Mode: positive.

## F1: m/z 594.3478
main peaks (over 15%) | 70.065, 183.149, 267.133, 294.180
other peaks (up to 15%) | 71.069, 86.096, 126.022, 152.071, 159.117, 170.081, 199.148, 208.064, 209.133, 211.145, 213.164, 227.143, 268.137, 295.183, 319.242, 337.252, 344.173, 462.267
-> Unassigned. RT = 229 s

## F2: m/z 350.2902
main peaks (over 15%) | 67.055 [C5H7+], 69.070 [C5H9+], 81.070 [C6H9+], 95.085 [C7H11+], 107.086 [C8H11+], 109.101 [C8H13+], 121.101, 123.117 [C9H15+], 135.117 [C10H15+], 261.221 [C18H29O+ (H11NO4 lost)], 279.231 [C18H31O2+ (H9NO3 lost)], 280.235, 297.242 [C18H33O3+ (2 H2O + NH3 lost)]
other peaks (up to 15%) | 83.086 [C6H11+], 93.070 [C7H9+], 119.086 [C9H11+], 120.081, 133.101 [C10H13+], 147.117 [C11H15+], 161.132 [C12H17+], 315.194, 334.237
-> Ion C18H40NO5+, likely [M+NH4]+ of C18H36O5; structure open. RT = 229 s.
Structure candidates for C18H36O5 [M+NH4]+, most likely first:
Isophloionolic acid, O=C(O)CCCCCCCC(O)C(O)CCCCCCCCO (19%)
none of these (81%)

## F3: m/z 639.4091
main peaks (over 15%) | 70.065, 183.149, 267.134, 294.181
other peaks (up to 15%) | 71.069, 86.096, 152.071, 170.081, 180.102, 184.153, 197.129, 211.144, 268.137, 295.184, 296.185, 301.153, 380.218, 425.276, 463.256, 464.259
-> Unknown. RT = 230 s

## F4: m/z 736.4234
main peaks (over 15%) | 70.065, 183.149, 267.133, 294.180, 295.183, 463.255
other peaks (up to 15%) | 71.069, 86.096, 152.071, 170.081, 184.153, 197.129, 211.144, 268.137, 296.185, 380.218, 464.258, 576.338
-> Unassigned. RT = 231 s

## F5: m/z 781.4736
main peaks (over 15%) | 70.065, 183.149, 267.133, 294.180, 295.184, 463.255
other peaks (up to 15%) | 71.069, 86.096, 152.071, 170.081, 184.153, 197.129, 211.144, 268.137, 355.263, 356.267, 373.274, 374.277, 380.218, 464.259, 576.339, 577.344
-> Not annotated. RT = 231 s

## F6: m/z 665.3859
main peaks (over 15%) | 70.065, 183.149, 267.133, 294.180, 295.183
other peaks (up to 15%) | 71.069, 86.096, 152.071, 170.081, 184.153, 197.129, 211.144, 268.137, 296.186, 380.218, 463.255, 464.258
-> Unknown. RT = 232 s

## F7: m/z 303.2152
main peaks (over 15%) | 93.070 [C7H9+], 107.086 [C8H11+], 121.101, 135.117 [C10H15+], 180.102, 249.185 [C16H25O2+ (3 H2O lost)], 250.188
other peaks (up to 15%) | 79.054 [C6H7+], 81.070 [C6H9+], 83.086 [C6H11+], 95.085 [C7H11+], 109.101 [C8H13+], 119.086 [C9H11+], 124.076, 133.101 [C10H13+], 137.096 [C9H13O+], 147.117 [C11H15+], 151.112 [C10H15O+], 153.091 [C9H13O2+], 213.164 [C16H21+ (H10O5 lost)], 231.174 [C16H23O+ (H8O4 lost)], 267.195 [C16H27O3+ (2 H2O lost)]
-> Ion C16H31O5+, likely [M+H]+ of C16H30O5; structure open. Likely class: Fatty Acyls. RT = 236 s

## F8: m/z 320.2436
main peaks (over 15%) | 81.070 [C6H9+], 91.055 [C7H7+], 95.086 [C7H11+], 121.101, 249.185 [C16H25O2+ (H9NO3 lost)], 250.188, 267.195 [C16H27O3+ (2 H2O + NH3 lost)]
other peaks (up to 15%) | 93.070 [C7H9+], 95.049 [C6H7O+], 107.086 [C8H11+], 109.101 [C8H13+], 119.086 [C9H11+], 123.117 [C9H15+], 131.086 [C10H11+], 133.102 [C10H13+], 135.117 [C10H15+], 137.096 [C9H13O+], 147.117 [C11H15+], 151.112 [C10H15O+], 228.232 [C14H30NO+ (C2H4O4 lost)], 290.211, 303.236
-> Ion C16H34NO5+, likely [M+NH4]+ of C16H30O5; structure open. RT = 237 s

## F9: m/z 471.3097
main peaks (over 15%) | 81.070, 95.085 [C7H11+], 107.086 [C8H11+], 109.101 [C8H13+], 119.086 [C9H11+], 121.101, 133.101 [C10H13+], 135.117 [C10H15+], 145.101 [C11H13+], 147.117 [C11H15+], 149.133, 159.117 [C12H15+], 161.132 [C12H17+], 163.148 [C12H19+], 173.133 [C13H17+], 175.148 [C13H19+], 187.148 [C14H19+], 189.164 [C14H21+], 191.143 [C13H19O+], 201.164 [C15H21+], 407.295, 425.305 [C28H41O3+ (CH2O2 lost)]
-> Level 3: related to the [M+H-H2O]+ ion of Arjungenin, CC1(C)CCC2(C(=O)O)CCC3(C)C(=CCC4C5(C)CC(O)C(O)C(C)(CO)C5CCC43C)C2C1O, with -CH4 (-16.0313 Da). That gives C29H43O5+. The scaffold is a hypothesis. RT = 245 s

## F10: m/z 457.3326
main peaks (over 15%) | 81.070 [C6H9+], 93.070 [C7H9+], 95.086 [C7H11+], 105.070 [C8H9+], 107.086 [C8H11+], 109.101 [C8H13+], 119.086 [C9H11+], 121.101, 133.101 [C10H13+], 135.117 [C10H15+], 145.101 [C11H13+], 147.117 [C11H15+], 149.133 [C11H17+], 159.117 [C12H15+], 161.132 [C12H17+], 173.133 [C13H17+], 175.148 [C13H19+], 187.148 [C14H19+], 201.164 [C15H21+], 203.180 [C15H23+], 205.159 [C14H21O+], 219.174
-> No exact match. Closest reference: 3-Hydroxy-11-ursen-28,13-olide, CC1CCC23CCC4(C)C5(C)CCC6C(C)(C)C(O)CCC6(C)C5C=CC4(OC2=O)C3C1C ([M+H]+ 455.3520), shifted by +1.9793 (+O -CH2). So [M+H]+ of C29H44O4. The scaffold is a hypothesis. RT = 249 s

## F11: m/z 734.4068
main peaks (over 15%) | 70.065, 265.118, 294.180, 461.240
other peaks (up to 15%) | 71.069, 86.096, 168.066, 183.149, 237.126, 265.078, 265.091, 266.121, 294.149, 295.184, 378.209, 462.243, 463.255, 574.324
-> Not annotated. RT = 252 s

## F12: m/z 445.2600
main peaks (over 15%) | 95.086 [C7H11+], 133.065 [C9H9O+], 137.046, 427.247 [C26H35O5+ (H2O lost)], 428.249
other peaks (up to 15%) | 81.070 [C6H9+], 83.049 [C5H7O+], 93.070 [C7H9+], 107.086 [C8H11+], 109.101 [C8H13+], 121.101, 133.103, 145.101 [C11H13+], 146.027, 147.117 [C11H15+], 159.117 [C12H15+], 161.133 [C12H17+], 257.189 [C18H25O+], 267.174 [C19H23O+], 333.143, 389.199 [C22H29O6+ (C4H8 lost)], 429.258
-> Ion formula C26H37O6+; adduct and structure open. RT = 255 s

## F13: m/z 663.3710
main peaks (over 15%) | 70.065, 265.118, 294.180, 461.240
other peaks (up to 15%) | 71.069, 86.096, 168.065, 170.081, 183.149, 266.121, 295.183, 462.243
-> No annotation. RT = 256 s

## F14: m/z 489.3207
main peaks (over 15%) | 95.085 [C7H11+], 107.086 [C8H11+], 111.080 [C7H11O+], 119.086 [C9H11+], 121.101, 133.101 [C10H13+], 145.101 [C11H13+], 147.117 [C11H15+], 149.096 [C10H13O+], 149.132 [C11H17+], 159.117 [C12H15+], 161.132 [C12H17+], 163.148 [C12H19+], 173.133 [C13H17+], 175.148 [C13H19+], 187.148 [C14H19+], 191.143 [C13H19O+], 193.159 [C13H21O+], 209.153 [C13H21O2+], 233.153 [C15H21O2+], 407.295 [C28H39O2+ (CH6O4 lost)], 425.305 [C28H41O3+ (CH2O2 + H2O lost)]
-> Ion formula C29H45O6+; adduct and structure open. RT = 263 s

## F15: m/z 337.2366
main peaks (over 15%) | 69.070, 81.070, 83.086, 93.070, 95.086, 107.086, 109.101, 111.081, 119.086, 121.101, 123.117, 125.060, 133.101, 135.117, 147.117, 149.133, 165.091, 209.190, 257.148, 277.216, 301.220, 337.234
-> Unknown. RT = 263 s

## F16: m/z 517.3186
main peaks (over 15%) | 95.086 [C7H11+], 105.070 [C8H9+], 107.086 [C8H11+], 109.101 [C8H13+], 111.081 [C7H11O+], 119.086 [C9H11+], 121.101, 133.101 [C10H13+], 145.101 [C11H13+], 147.117 [C11H15+], 159.117 [C12H15+], 161.132 [C12H17+], 173.133 [C13H17+], 175.148 [C13H19+], 187.148 [C14H19+], 191.143 [C13H19O+], 215.143 [C15H19O+], 221.154 [C14H21O2+], 233.153 [C15H21O2+], 407.295 [C28H39O2+], 435.291 [C29H39O3+ (CH6O4 lost)], 453.301 [C29H41O4+ (CH2O2 + H2O lost)]
-> Ion C30H45O7+, likely [M+H]+ of C30H44O7; structure open. RT = 265 s

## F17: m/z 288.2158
main peaks (over 15%) | 67.055 [C5H7+], 69.070 [C5H9+], 81.070 [C6H9+], 83.086 [C6H11+], 85.065 [C5H9O+], 91.055 [C7H7+], 93.071 [C7H9+], 95.086 [C7H11+], 105.071 [C8H9+], 107.087 [C8H11+], 109.101 [C8H13+], 119.087 [C9H11+], 121.103, 123.118 [C9H15+], 133.103, 135.119, 147.117 [C11H15+], 149.135, 159.118, 161.133 [C12H17+], 165.129, 189.166
-> Ion formula C15H30NO4+; adduct and structure open. RT = 268 s

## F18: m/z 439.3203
main peaks (over 15%) | 81.070 [C6H9+], 95.086 [C7H11+], 107.086 [C8H11+], 109.101 [C8H13+], 119.086 [C9H11+], 121.101, 133.101 [C10H13+], 135.117 [C10H15+], 145.101 [C11H13+], 147.117 [C11H15+], 149.096 [C10H13O+], 159.117 [C12H15+], 161.133 [C12H17+], 163.148 [C12H19+], 173.133 [C13H17+], 175.148 [C13H19+], 177.164 [C13H21+], 187.148 [C14H19+], 189.164 [C14H21+], 201.164 [C15H21+], 203.180 [C15H23+], 439.320 [precursor]
-> Level 4: C29H43O3+. RT = 269 s

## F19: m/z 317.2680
main peaks (over 15%) | 55.055, 57.070, 67.055, 69.070, 81.070 [C6H9+], 83.086 [C6H11+], 95.086 [C7H11+], 97.101 [C7H13+], 107.086 [C8H11+], 109.101 [C8H13+], 111.117 [C8H15+], 121.101, 123.117 [C9H15+], 133.101 [C10H13+], 135.117 [C10H15+], 147.117 [C11H15+], 149.133 [C11H17+], 161.132 [C12H17+], 163.148 [C12H19+], 245.226 [C18H29+ (H8O4 lost)], 263.236 [C18H31O+ (3 H2O lost)], 281.247 [C18H33O2+ (2 H2O lost)]
-> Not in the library, but it fragments like 8-hydroxy-8-(3-octyloxiran-2-yl)octanoic acid (CCCCCCCCC1OC1C(O)CCCCCCC(=O)O) offset by +2.0157 = +H2. Ion C18H37O4+, neutral C18H36O4. The link is tentative. RT = 273 s

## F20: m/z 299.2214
main peaks (over 15%) | 55.055 [C4H7+], 67.055 [C5H7+], 69.070 [C5H9+], 79.054 [C6H7+], 81.070 [C6H9+], 83.086 [C6H11+], 93.070 [C7H9+], 95.086 [C7H11+], 97.101 [C7H13+], 107.086 [C8H11+], 109.101 [C8H13+], 119.086 [C9H11+], 121.101, 133.101 [C10H13+], 135.117 [C10H15+], 137.096 [C9H13O+], 147.117 [C11H15+], 151.112 [C10H15O+], 213.164, 231.174, 249.185, 250.188
-> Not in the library, but it fragments like FA 18:2;O offset by +1.9793 = +O -CH2. That gives C17H30O4 ([M+H]+). The formula is firmer than the structure. RT = 277 s

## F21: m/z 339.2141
main peaks (over 15%) | 339.214 [precursor]
other peaks (up to 15%) | 69.070 [C5H9+], 81.070 [C6H9+], 85.066 [C5H9O+], 93.070 [C7H9+], 95.085 [C7H11+], 97.102 [C7H13+], 105.071 [C8H9+], 107.086 [C8H11+], 109.101 [C8H13+], 111.081 [C7H11O+], 119.087 [C9H11+], 121.103, 123.117 [C9H15+], 133.103, 135.119, 139.114, 147.119, 149.134, 159.119, 303.231, 321.249
-> Ion C17H32NaO5+, likely [M+Na]+ of C17H32O5; structure open. This ion alone may not settle the call. RT = 277 s

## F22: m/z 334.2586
main peaks (over 15%) | 121.101, 135.117 [C10H15+], 231.174 [C16H23O+], 249.185 [C16H25O2+ (CH11NO3 lost)], 250.188, 281.211 [C17H29O3+ (2 H2O + NH3 lost)], 282.214
other peaks (up to 15%) | 69.070 [C5H9+], 81.070 [C6H9+], 83.086 [C6H11+], 93.070 [C7H9+], 95.085 [C7H11+], 107.086 [C8H11+], 109.102 [C8H13+], 131.085 [C10H11+], 133.101 [C10H13+], 137.097 [C9H13O+], 147.117 [C11H15+], 151.112 [C10H15O+], 153.092 [C9H13O2+], 165.091 [C10H13O2+], 213.167
-> Ion C17H36NO5+, likely [M+NH4]+ of C17H32O5; structure open. RT = 278 s

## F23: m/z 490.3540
main peaks (over 15%) | 95.086 [C7H11+], 107.086 [C8H11+], 109.101 [C8H13+], 119.086 [C9H11+], 121.101, 135.117 [C10H15+], 147.117 [C11H15+], 149.096 [C10H13O+], 149.133 [C11H17+], 159.117 [C12H15+], 161.132 [C12H17+], 173.133 [C13H17+], 175.148 [C13H19+], 177.164 [C13H21+], 185.133 [C14H17+], 187.148 [C14H19+], 191.143 [C13H19O+], 217.159 [C15H21O+], 409.310, 427.321 [C26H44NaO3+ (CH5NO2 lost)], 455.315, 473.326 [C27H46NaO5+ (NH3 lost)]
-> Ion formula C27H49NNaO5+; adduct and structure open. This ion alone may not settle the call. RT = 280 s

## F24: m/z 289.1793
main peaks (over 15%) | 81.070 [C6H9+], 95.086 [C7H11+], 151.076 [C9H11O2+], 163.075 [C10H11O2+], 177.091 [C11H13O2+], 191.107 [C12H15O2+ (C6H10O lost)], 271.169 [C18H23O2+ (H2O lost)]
other peaks (up to 15%) | 69.070 [C5H9+], 93.070 [C7H9+], 107.087 [C8H11+], 109.101 [C8H13+], 121.101, 123.117 [C9H15+], 133.102 [C10H13+], 135.081 [C9H11O+], 139.112 [C9H15O+], 149.133 [C11H17+], 189.091 [C12H13O2+], 192.111, 203.107 [C13H15O2+ (C5H10O lost)], 205.122 [C13H17O2+ (C5H8O lost)], 215.107 [C14H15O2+ (C4H10O lost)]
-> Ion formula C18H25O3+; adduct and structure open. RT = 281 s

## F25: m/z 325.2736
main peaks (over 15%) | 55.055 [C4H7+], 57.070 [C4H9+], 67.055 [C5H7+], 69.070 [C5H9+], 81.070 [C6H9+], 83.086 [C6H11+], 93.070 [C7H9+], 95.086 [C7H11+], 97.101 [C7H13+], 98.984, 107.086 [C8H11+], 109.101 [C8H13+], 111.081 [C7H11O+], 121.101, 123.117 [C9H15+], 135.117 [C10H15+], 137.133 [C10H17+], 163.112 [C11H15O+], 174.993, 181.122 [C11H17O2+], 247.241 [C18H31+ (C2H6O3 lost)], 307.262 [C20H35O2+ (H2O lost)]
-> Ion formula C20H37O3+; adduct and structure open. RT = 282 s

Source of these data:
Species: Mus musculus
Mass spectrometer: Q-Exactive
Study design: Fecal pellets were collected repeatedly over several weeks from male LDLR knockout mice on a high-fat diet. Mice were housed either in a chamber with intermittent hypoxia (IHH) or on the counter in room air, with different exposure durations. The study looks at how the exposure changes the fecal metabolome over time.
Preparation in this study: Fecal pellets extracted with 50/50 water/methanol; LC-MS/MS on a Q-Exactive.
Run details: material: feces; treatment: room air control; cage: 4; setting: On counter; time: collection 1; latitude and longitude as deposited: 32.84 N, 117.26 W; genotype: LDLR knockout; dose: 8 weeks; extract: 50/50 water/methanol; medium: high-fat diet
Study: Mouse Fecal Metabolites
Keywords: Mouse, Fecal, Feces
Repository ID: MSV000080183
